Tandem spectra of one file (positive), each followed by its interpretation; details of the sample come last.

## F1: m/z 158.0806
158.0802; 1.000 <C7H12NO3+ precursor>
98.0593; 0.422 <C5H8NO+>
70.0646; 0.363 <C4H8N+>
112.0749; 0.337 <C6H10NO+>
102.0542; 0.299 <C4H8NO2+>
56.0491; 0.294 <C3H6N+>
100.0750; 0.279 <C5H10NO+>
144.0107; 0.256
81.0329; 0.205 <C5H5O+>
84.0437; 0.179 <C4H6NO+>
68.0489; 0.164 <C4H6N+>
55.0538; 0.159 <C4H7+>
84.0801; 0.153 <C5H10N+>
82.0644; 0.144 <C5H8N+>
71.0485; 0.132 <C4H7O+>
86.0594; 0.123 <C4H8NO+>
58.0647; 0.122 <C3H8N+>
83.0485; 0.102 <C5H7O+>
128.0698; 0.100 <C6H10NO2+>
140.0702; 0.092 <C7H10NO2+>
143.0719; 0.092
112.1113; 0.088
130.0855; 0.077 <C6H12NO2+>
67.0537; 0.076 <C5H7+>
74.0596; 0.068 <C3H8NO+>
110.0591; 0.065 <C6H8NO+>
69.0331; 0.065 <C4H5O+>
130.0639; 0.065
69.0697; 0.060 <C5H9+>
94.0644; 0.058 <C6H8N+>
114.0539; 0.050 <C5H8NO2+>
84.9592; 0.046
72.0803; 0.046 <C4H10N+>
143.0840; 0.042
95.0485; 0.041 <C6H7O+>
130.1223; 0.040
Which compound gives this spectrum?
C7H12NO3+; most likely C7H11NO3 as [M+H]+. No structure assigned. Eluted at 857 s.
Candidates for C7H11NO3 [M+H]+, with the chance of each: N,N-bis(oxiran-2-ylmethyl)formamide, O=CN(CC1CO1)CC1CO1 (8%); 6,7,9,9a-tetrahydro-1H-[1,4]oxazino[3,4-c][1,4]oxazin-4-one, O=C1COCC2COCCN12 (3%); not listed (89%)

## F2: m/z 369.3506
369.3503; 1.000 <C27H45+ precursor>
147.1163; 0.845 <C11H15+>
161.1319; 0.632 <C12H17+>
95.0851; 0.593 <C7H11+>
109.1007; 0.587 <C8H13+>
135.1163; 0.507 <C10H15+>
81.0695; 0.494 <C6H9+>
83.0852; 0.282 <C6H11+>
149.1319; 0.268 <C11H17+>
69.0696; 0.264 <C5H9+>
175.1476; 0.263 <C13H19+>
133.1006; 0.260 <C10H13+>
107.0851; 0.239 <C8H11+>
123.1163; 0.232 <C9H15+>
121.1007; 0.227 <C9H13+>
105.0694; 0.211 <C8H9+>
93.0695; 0.201 <C7H9+>
57.0697; 0.197 <C4H9+>
97.1008; 0.188 <C7H13+>
215.1787; 0.186 <C16H23+>
67.0540; 0.182 <C5H7+>
119.0850; 0.180 <C9H11+>
71.0852; 0.172 <C5H11+>
163.1475; 0.137 <C12H19+>
243.2098; 0.137 <C18H27+>
189.1631; 0.137 <C14H21+>
201.1630; 0.133 <C15H21+>
259.2411; 0.131 <C19H31+>
203.1789; 0.124 <C15H23+>
55.0541; 0.114 <C4H7+>
257.2256; 0.098 <C19H29+>
111.1164; 0.095 <C8H15+>
159.1163; 0.094 <C12H15+>
187.1474; 0.092 <C14H19+>
229.1944; 0.090 <C17H25+>
137.1320; 0.077 <C10H17+>
Which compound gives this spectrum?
Composition C27H45+; not identified further. Likely class: Steroids and steroid derivatives. Eluted at 857 s.
Candidates, with the chance of each: Cholestan-3-One, CC(C)CCCC(C)C1CCC2C3CCC4CC(=O)CCC4(C)C3CCC12C as [M+H-H2O]+ (18%); 5-beta-cholestan-3-beta,6-beta-diol, CC(C)CCCC(C)C1CCC2C3CC(O)C4CC(O)CCC4(C)C3CCC12C as [M+H-2H2O]+ (7%); 5beta-cholestane-3alpha,7alpha-diol, CC(C)CCCC(C)C1CCC2C3C(O)CC4CC(O)CCC4(C)C3CCC12C as [M+H-2H2O]+ (6%); 5alpha-Hydroxycholesterol, CC(C)CCCC(C)C1CCC2C3CCC4(O)CC(O)CCC4(C)C3CCC12C as [M+H-2H2O]+ (6%); CC(C)CCCC(C)C1CCC2C3CCC4CC(O)CC(O)C4(C)C3CCC12C as [M+H-2H2O]+ (5%); not listed (58%)

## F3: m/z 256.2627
256.2625; 1.000 <C16H34NO+ precursor>
88.0749; 0.236 <C4H10NO+>
57.0694; 0.209 <C4H9+>
102.0905; 0.194 <C5H12NO+>
74.0593; 0.082 <C3H8NO+>
71.0852; 0.072 <C5H11+>
116.1062; 0.051 <C6H14NO+>
108.0435; 0.040
83.0843; 0.035 <C6H11+>
240.0844; 0.032
124.9624; 0.030
85.1002; 0.030 <C6H13+>
Annotation?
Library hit: Palmitamide; C16H33NO; [M+H]+; CCCCCCCCCCCCCCCC(N)=O. Lipid shorthand: FA 16:0 amide. The spectrum does not place double bonds or branches. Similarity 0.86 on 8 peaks. Eluted at 858 s.

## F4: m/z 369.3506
147.1158; 1.000 <C11H15+>
109.1002; 0.988 <C8H13+>
95.0847; 0.985 <C7H11+>
81.0691; 0.923 <C6H9+>
135.1159; 0.823 <C10H15+>
161.1313; 0.751 <C12H17+>
148.1191; 0.728
162.1348; 0.616
91.0565; 0.569
83.0848; 0.512 <C6H11+>
69.0692; 0.469 <C5H9+>
57.0694; 0.467 <C4H9+>
107.0847; 0.413 <C8H11+>
175.1470; 0.395 <C13H19+>
67.0536; 0.391 <C5H7+>
136.1192; 0.388
121.1001; 0.380 <C9H13+>
119.0847; 0.373 <C9H11+>
105.0691; 0.366 <C8H9+>
149.1314; 0.365 <C11H17+>
123.1159; 0.363 <C9H15+>
93.0691; 0.335 <C7H9+>
285.0080; 0.334
73.0461; 0.333
133.1003; 0.322 <C10H13+>
96.0881; 0.316
110.1035; 0.314
71.0848; 0.300 <C5H11+>
176.1503; 0.288
216.1816; 0.286
150.1348; 0.265
55.0538; 0.260 <C4H7+>
215.1783; 0.227 <C16H23+>
244.2130; 0.213
97.1003; 0.205 <C7H13+>
82.0724; 0.197
Which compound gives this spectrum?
Composition C27H45+; not identified further. Eluted at 857 s.

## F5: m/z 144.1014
98.0593; 1.000 <C5H8NO+>
88.0386; 0.734 <C3H6NO2+>
70.0645; 0.640 <C4H8N+>
98.0956; 0.616 <C6H12N+>
56.0491; 0.591 <C3H6N+>
69.0693; 0.583 <C5H9+>
129.9948; 0.205
84.0437; 0.203 <C4H6NO+>
116.1061; 0.157 <C6H14NO+>
55.0538; 0.156 <C4H7+>
86.0957; 0.140 <C5H12N+>
86.0593; 0.132 <C4H8NO+>
68.0489; 0.129 <C4H6N+>
96.0437; 0.110 <C5H6NO+>
126.0541; 0.105
115.0534; 0.104
111.9844; 0.099
144.1010; 0.077 <C7H14NO2+ precursor>
116.0611; 0.060
53.0382; 0.059 <C4H5+>
84.0801; 0.058 <C5H10N+>
58.0647; 0.057 <C3H8N+>
60.0439; 0.055 <C2H6NO+>
80.0489; 0.055 <C5H6N+>
81.0328; 0.054 <C5H5O+>
58.0283; 0.047 <C2H4NO+>
57.0694; 0.046 <C4H9+>
116.0701; 0.044 <C5H10NO2+>
69.0330; 0.041 <C4H5O+>
114.0539; 0.039
129.0676; 0.038
57.0331; 0.029
117.0690; 0.027
55.0174; 0.026
102.0546; 0.025
113.0463; 0.025
Which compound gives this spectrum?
Composition C7H14NO2+; not identified further. Eluted at 858 s.

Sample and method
Acquired on: Orbitrap Fusion Lumos
Run type: blank
Method: C18 HSS T3, positive mode
Project: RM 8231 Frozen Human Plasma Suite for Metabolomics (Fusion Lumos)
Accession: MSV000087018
